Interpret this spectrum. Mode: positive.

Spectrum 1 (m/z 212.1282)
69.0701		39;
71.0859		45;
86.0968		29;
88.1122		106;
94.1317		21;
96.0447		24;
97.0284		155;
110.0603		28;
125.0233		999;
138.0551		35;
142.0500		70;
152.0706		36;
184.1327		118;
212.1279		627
Ion C11H18NO3+, likely [M+H]+ of C11H17NO3; structure open. Eluted at 43 s.
Ranked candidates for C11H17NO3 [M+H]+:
  CC(C)CCNCc1cc(=O)c(O)co1 (in silico), p=19%
  not listed, p=81%
Fragment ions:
  212.1279 C11H18NO3+ precursor
  184.1327 C10H18NO2+ (CO lost)
  142.0500 C6H8NO3+ (C5H10 lost)
  125.0233 C6H5O3+ (C5H13N lost)
  97.0284 C5H5O2+
  88.1122 C5H14N+
  71.0859 C5H11+

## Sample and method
Source given for the study: environmental samples
Mass spectrometer: Q Exactive
Method: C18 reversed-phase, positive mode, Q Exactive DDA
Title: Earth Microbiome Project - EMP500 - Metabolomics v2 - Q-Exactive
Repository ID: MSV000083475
